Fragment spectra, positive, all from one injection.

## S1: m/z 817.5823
81.070 7 C6H9+
135.117 6 C10H15+
145.101 6 C11H13+
147.117 9 C11H15+
159.117 21 C12H15+
161.133 13 C12H17+
173.133 8 C13H17+
213.164 7 C16H21+
319.242 6 C24H31+
337.252 17 C24H33O+
355.264 100 C24H35O2+
356.267 22
373.274 51 C24H37O3+
374.277 11
Assignment: Composition C48H81O10+; not identified further. Likely class: Steroids and steroid derivatives. Eluted at 3.9 min.
Chance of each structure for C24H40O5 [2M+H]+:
  0.30 Muricholic acid, CC(CCC(=O)O)C1CCC2C3C(O)C(O)C4CC(O)CCC4(C)C3CCC12C
  0.70 none of these

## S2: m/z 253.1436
135.080 88 C9H11O+
136.084 8
149.096 4
157.101 4 C12H13+
171.117 6 C13H15+
175.112 4 C12H15O+
189.128 5 C13H17O+
193.122 100 C12H17O2+
194.126 14
195.102 18 C11H15O3+
199.112 4
217.123 11 C14H17O2+
235.133 10 C14H19O3+
253.143 7 precursor
Assignment: C14H21O4+; most likely C14H20O4 as [M+H]+. No structure assigned. Eluted at 3.9 min.

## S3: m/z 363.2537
105.070 13 C8H9+
107.086 14 C8H11+
121.101 16
133.101 18 C10H13+
147.117 14 C11H15+
159.117 44 C12H15+
161.133 13 C12H17+
173.133 13 C13H17+
253.195 41 C19H25+
271.205 19 C19H27O+
327.232 54 C22H31O2+
328.235 14
345.243 100 C22H33O3+
346.246 26
Assignment: Composition C22H35O4+; not identified further. Likely class: Steroids and steroid derivatives. Eluted at 3.9 min.

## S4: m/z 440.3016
81.070 65 C6H9+
95.086 75 C7H11+
109.101 66 C8H13+
121.101 54
131.086 54 C10H11+
133.101 96 C10H13+
135.117 69 C10H15+
145.101 79 C11H13+
147.117 89 C11H15+
151.112 82
159.117 70 C12H15+
341.248 62
351.232 81 C24H31O2+
369.242 100 C24H33O3+
Assignment: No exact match. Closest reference: cholic acid, CC(CCC(=O)O)C1CCC2C3C(O)CC4CC(O)CCC4(C)C3CC(O)C12C ([M+NH4]+ 426.3214), shifted by +13.9793 (+O -H2). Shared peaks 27, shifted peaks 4. So [M+NH4]+ of C24H38O6. The formula is firmer than the structure. Eluted at 4.0 min.

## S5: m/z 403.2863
107.084 22
121.101 18
159.117 39 C12H15+
177.127 20 C12H17O+
180.102 25
253.195 18 C19H25+
327.232 35 C22H31O2+
345.243 73 C22H33O3+
349.253 25 C25H33O+
367.264 72 C25H35O2+
368.268 23
385.275 100 C25H37O3+
386.278 30
403.286 63 precursor
Assignment: Composition C25H39O4+; not identified further. Likely class: Steroids and steroid derivatives. Eluted at 4.0 min.

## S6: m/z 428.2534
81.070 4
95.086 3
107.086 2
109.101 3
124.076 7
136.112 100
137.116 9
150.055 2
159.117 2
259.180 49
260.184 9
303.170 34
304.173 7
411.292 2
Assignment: Not annotated. Eluted at 4.0 min.

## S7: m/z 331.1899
133.065 12 C9H9O+
145.065 16 C10H9O+
159.081 64 C11H11O+
185.096 10 C13H13O+
203.107 64 C13H15O2+
239.143 13 C17H19O+
251.179 11 C19H23+
267.174 29 C19H23O+
269.190 24 C19H25O+
285.148 27 C18H21O3+
313.179 100 C20H25O3+
314.183 25
315.195 13
331.190 89 precursor
Assignment: Composition C20H27O4+; not identified further. Likely class: Prenol lipids. Eluted at 4.0 min.

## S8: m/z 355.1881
81.070 3
95.086 3
145.101 3
159.117 3
247.133 2
251.180 7 C19H23+
269.190 16 C19H25O+
270.076 3
297.185 3
298.070 3
315.195 9
337.177 100 C20H26NaO3+
338.181 25
355.188 97 precursor
Assignment: C20H28NaO4+; most likely C20H28O4 as [M+Na]+. No structure assigned. Likely class: Prenol lipids. Eluted at 4.0 min.

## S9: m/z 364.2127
81.070 4
95.086 4 C7H11+
189.091 4 C12H13O2+
203.106 4 C13H15O2+
217.086 4 C13H13O3+
218.090 7
227.107 7
237.164 29 C18H21+
238.167 6
283.169 100 C19H23O2+
284.172 22
329.174 40 C20H25O4+
330.178 10
346.171 11
Assignment: C20H30NO5+; most likely C20H26O5 as [M+NH4]+. No structure assigned. Likely class: Prenol lipids. Eluted at 4.0 min.
Chance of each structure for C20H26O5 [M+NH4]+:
  0.08 CC(C(=O)O)c1ccc2c(c1)C(O)CC1C(C)(C(=O)O)CCCC21C (in silico)
  0.05 CC(CO)c1ccc2c(c1)C(=O)CC1C(C)(C(=O)O)CCC(O)C21C
  0.87 none of these

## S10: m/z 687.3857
337.177 44 C20H26NaO3+
338.181 10
355.188 100
355.241 4
356.192 23
Assignment: Composition C40H56NaO8+; not identified further. Eluted at 4.0 min.

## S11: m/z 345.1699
107.086 3
157.101 7 C12H13+
177.055 7 C10H9O3+
217.086 100 C13H13O3+
218.090 14
229.086 8 C14H13O3+
243.101 7 C15H15O3+
253.159 9 C18H21O+
254.162 2
281.153 3
283.169 5 C19H23O2+
299.164 15 C19H23O3+
300.167 4
345.170 49 precursor
Assignment: C20H25O5+; most likely C20H24O5 as [M+H]+. No structure assigned. Likely class: Prenol lipids. Eluted at 4.0 min.
Chance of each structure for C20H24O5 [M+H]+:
  0.19 CC(C(=O)O)c1ccc2c(c1)C(=O)CC1C(C)(C(=O)O)CCCC21C (in silico)
  0.05 CC1(C(=O)O)CCCC2(C)C3=C(CCC12)C(=O)C1=C(CC3)C(=O)OC1
  0.76 none of these

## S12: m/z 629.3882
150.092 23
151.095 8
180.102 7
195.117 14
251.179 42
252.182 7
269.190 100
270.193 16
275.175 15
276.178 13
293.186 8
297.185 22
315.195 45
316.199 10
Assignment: No annotation. Eluted at 4.0 min.

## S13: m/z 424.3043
81.070 11 C6H9+
95.086 12 C7H11+
107.086 11 C8H11+
159.117 10 C12H15+
211.148 13 C16H19+
229.159 12
335.237 42 C24H31O+
336.240 10
353.248 100 C24H33O2+
354.251 25
371.258 81 C24H35O3+
372.262 23
389.269 14
424.307 16 precursor
Assignment: [M+NH4]+ of C24H38O5. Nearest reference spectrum 3-Dehydrocholic acid, OC(=O)CCC(C)C1CCC2C3C(O)CC4CC(=O)CCC4(C)C3CC(O)C12C; the fit is partial, so an isomer is as likely. (Steroids and steroid derivatives). Eluted at 4.0 min.

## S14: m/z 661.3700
81.070 5 C6H9+
159.081 6 C11H11O+
168.102 5
180.102 34
203.108 10 C13H15O2+
267.173 6 C19H23O+
269.190 4 C19H25O+
313.178 32 C20H25O3+
314.184 6
315.198 5 C20H27O3+
331.191 100 C20H27O4+
332.193 17
355.187 9
445.197 4
Assignment: Composition C40H53O8+; not identified further. Eluted at 4.0 min.

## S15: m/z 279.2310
57.070 15 C4H9+
67.055 71 C5H7+
81.070 100 C6H9+
93.070 15 C7H9+
95.086 91 C7H11+
107.086 15 C8H11+
109.101 37 C8H13+
121.101 16
123.117 24 C9H15+
135.117 13 C10H15+
137.133 21 C10H17+
149.024 41
173.133 13
279.232 46 precursor
Assignment: Composition C18H31O2+; not identified further. Likely class: Fatty Acyls. Eluted at 4.0 min.

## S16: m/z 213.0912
79.054 2
81.070 3
91.054 10 C7H7+
103.054 7 C8H7+
107.049 36 C7H7O+
108.053 2
109.029 3
121.028 6 C7H5O2+
135.044 99 C8H7O2+
136.047 9
167.086 9 C13H11+
177.070 3
195.081 5 C14H11O+
213.091 100 precursor
Assignment: Composition C14H13O2+; not identified further. Likely class: Stilbenes. Eluted at 4.0 min.

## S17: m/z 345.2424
95.086 10 C7H11+
107.086 10 C8H11+
121.101 12
133.101 10 C10H13+
159.117 17 C12H15+
203.106 15 C13H15O2+
253.195 23 C19H25+
271.205 100 C19H27O+
272.209 24
281.226 9 C21H29+
299.236 20 C21H31O+
309.221 12 C22H29O+
327.232 30 C22H31O2+
345.243 14 precursor
Assignment: Composition C22H33O3+; not identified further. Likely class: Steroids and steroid derivatives. Eluted at 4.1 min.

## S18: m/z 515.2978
59.050 4 C3H7O+
81.070 4 C6H9+
95.085 3 C7H11+
107.085 5 C8H11+
109.101 5 C8H13+
121.101 3
133.101 3 C10H13+
149.096 5 C10H13O+
229.097 4
355.189 5 C20H28NaO4+
463.285 3
497.286 21 C28H42NaO6+
498.291 6
515.297 100 precursor
Assignment: C28H44NaO7+; most likely C28H44O7 as [M+Na]+. No structure assigned. Eluted at 4.1 min.

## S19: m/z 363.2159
93.070 18 C7H9+
107.086 17 C8H11+
109.101 23 C8H13+
123.117 36 C9H15+
133.101 17 C10H13+
165.091 56 C10H13O2+
177.091 25 C11H13O2+
189.091 20 C12H13O2+
191.107 20 C12H15O2+
203.107 72 C13H15O2+
271.205 18 C19H27O+
327.232 24
345.206 100 C21H29O4+
346.210 26
Assignment: C21H31O5+; most likely C21H30O5 as [M+H]+. No structure assigned. Eluted at 4.1 min.

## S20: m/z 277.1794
81.070 11 C6H9+
93.070 10 C7H9+
95.086 11 C7H11+
97.065 8 C6H9O+
109.065 22 C7H9O+
109.101 9 C8H13+
121.101 28
123.080 39 C8H11O+
135.117 8 C10H15+
213.164 21 C16H21+
231.174 54 C16H23O+
232.178 9
259.171 22
277.179 100 precursor
Assignment: Composition C17H25O3+; not identified further. Eluted at 4.1 min.

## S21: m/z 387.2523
81.070 13
95.086 15 C7H11+
119.086 17 C9H11+
133.101 15 C10H13+
145.101 10 C11H13+
147.117 12 C11H15+
173.096 13 C12H13O+
175.112 15 C12H15O+
201.127 10 C14H17O+
351.232 41 C24H31O2+
352.235 11
369.243 100 C24H33O3+
370.246 29
387.253 84 precursor
Assignment: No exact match. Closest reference: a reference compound, CC(CCC(=O)O)C1CCC2C3CC(=O)C4CC(O)CCC4(C)C3CCC12C ([M+H-H2O]+ 373.2737), shifted by +13.9793 (+O -H2). 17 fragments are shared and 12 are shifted. Ion formula C24H35O4+. Treat the relationship as a lead only. Eluted at 4.1 min.

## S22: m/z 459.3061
69.070 53 C5H9+
81.070 80 C6H9+
93.070 47 C7H9+
95.086 100 C7H11+
107.086 57 C8H11+
109.101 96 C8H13+
119.086 47 C9H11+
121.101 60
145.101 56 C11H13+
147.117 47 C11H15+
149.096 66 C10H13O+
159.117 62 C12H15+
161.133 50 C12H17+
441.298 96 C26H42NaO4+
Assignment: C26H44NaO5+; most likely C26H44O5 as [M+Na]+. No structure assigned. Another ion of the same compound would help confirm this. Eluted at 4.1 min.

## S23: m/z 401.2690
81.070 45 C6H9+
95.086 55 C7H11+
107.086 65 C8H11+
119.086 46 C9H11+
121.101 59
135.117 50 C10H15+
145.101 50 C11H13+
147.117 100 C11H15+
159.117 64 C12H15+
161.133 55 C12H17+
173.133 45 C13H17+
365.248 70 C25H33O2+
383.258 96 C25H35O3+
401.270 54 precursor
Assignment: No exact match. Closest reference: Muricholic acid, CC(CCC(=O)O)C1CCC2C3C(O)C(O)C4CC(O)CCC4(C)C3CCC12C ([M+H-2H2O]+ 373.2737), shifted by +27.9949 (+CO). 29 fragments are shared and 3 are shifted. Ion formula C25H37O4+. The formula is firmer than the structure. Eluted at 4.1 min.

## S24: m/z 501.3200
81.070 11 C6H9+
93.070 9 C7H9+
95.086 14 C7H11+
107.086 12 C8H11+
109.101 16 C8H13+
119.086 8 C9H11+
121.101 14
125.096 7 C8H13O+
133.102 9 C10H13+
145.101 10 C11H13+
147.117 8 C11H15+
149.097 8 C10H13O+
157.102 7 C12H13+
501.322 100 precursor
Assignment: Composition C30H45O6+; not identified further. Eluted at 4.1 min.

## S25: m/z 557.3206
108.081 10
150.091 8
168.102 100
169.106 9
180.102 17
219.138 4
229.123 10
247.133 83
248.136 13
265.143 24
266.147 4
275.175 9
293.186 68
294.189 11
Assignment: Not annotated. Eluted at 4.2 min.

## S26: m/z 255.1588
57.070 9 C4H9+
95.086 6 C7H11+
109.101 16 C8H13+
125.096 4 C8H13O+
137.096 6 C9H13O+
139.075 13 C8H11O2+
149.133 11 C11H17+
151.148 11 C11H19+
167.143 8 C11H19O+
191.143 10 C13H19O+
195.138 100 C12H19O2+
196.141 15
219.138 6 C14H19O2+
255.159 11 precursor
Assignment: Composition C14H23O4+; not identified further. Eluted at 4.2 min.

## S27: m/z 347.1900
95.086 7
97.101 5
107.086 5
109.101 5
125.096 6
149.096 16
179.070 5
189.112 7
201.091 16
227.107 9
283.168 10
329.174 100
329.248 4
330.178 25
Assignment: Unassigned. Eluted at 4.2 min.

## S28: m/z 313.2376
67.055 29 C5H7+
71.086 49 C5H11+
81.070 28 C6H9+
93.070 24 C7H9+
95.086 28 C7H11+
99.081 49 C6H11O+
107.086 25 C8H11+
109.101 31 C8H13+
135.117 23 C10H15+
141.128 70
169.123 32 C10H17O2+
277.216 79 C18H29O2+
295.227 100 C18H31O3+
296.230 26
Assignment: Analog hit: FA 18:2;O | [M+H]+ | delta +15.9949 | +O. 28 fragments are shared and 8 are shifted. Formula C18H32O4, [M+H]+. Suggests an extra oxygen (hydroxylated or oxidized form). Treat the relationship as a lead only. Eluted at 4.2 min.

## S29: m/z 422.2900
81.070 35 C6H9+
93.070 33 C7H9+
95.086 39 C7H11+
105.070 69 C8H9+
107.086 35 C8H11+
109.101 34 C8H13+
145.101 32 C11H13+
299.138 60
341.248 48 C23H33O2+
351.232 48 C24H31O2+
359.258 31 C23H35O3+
369.243 83 C24H33O3+
387.253 100 C24H35O4+
405.264 62 C24H37O5+
Assignment: C24H40NO5+; most likely C24H36O5 as [M+NH4]+. No structure assigned. Likely class: Steroids and steroid derivatives. Eluted at 4.2 min.

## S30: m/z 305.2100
81.070 5 C6H9+
95.086 7 C7H11+
109.101 4
149.096 100 C10H13O+
150.100 11
180.102 49
181.105 7
215.120 6
224.125 9
233.130 5
242.135 6
259.206 4
287.201 7 C19H27O2+
305.211 7 precursor
Assignment: C19H29O3+; most likely C19H28O3 as [M+H]+. No structure assigned. Eluted at 4.2 min.

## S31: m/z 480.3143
75.027 100 C3H7S+
92.053 26 C3H10NS+
168.102 16 C9H14NO2+
180.102 18 C10H14NO2+
188.071 49 C11H10NO2+
317.179 16 C16H29O4S+
335.190 32 C19H29NO2S+•
335.237 25 C24H31O+
353.248 17 C24H33O2+
409.271 15
427.281 15
444.293 17 C27H42NO2S+
462.304 20 C27H44NO3S+
480.315 27 precursor
Assignment: C27H46NO4S+; most likely C27H45NO4S as [M+H]+. No structure assigned. Likely class: Steroids and steroid derivatives. Eluted at 4.2 min.
Chance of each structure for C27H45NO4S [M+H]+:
  0.22 CSCCNC(=O)CCC(C)C1CCC2C3C(O)CC4CC(O)CCC4(C)C3CC(=O)C12C (in silico)
  0.78 none of these

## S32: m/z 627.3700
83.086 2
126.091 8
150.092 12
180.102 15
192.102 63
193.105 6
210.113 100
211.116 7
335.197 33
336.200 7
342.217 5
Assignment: No annotation. Eluted at 4.2 min.

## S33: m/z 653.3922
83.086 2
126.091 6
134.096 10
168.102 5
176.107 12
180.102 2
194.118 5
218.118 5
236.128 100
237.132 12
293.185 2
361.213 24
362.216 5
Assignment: Unknown. Eluted at 4.2 min.

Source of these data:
Organism or sample type: Rattus norvegicus
Mass spectrometer: Q Exactive
Run details: material: feces
Title: ONR RatStudy
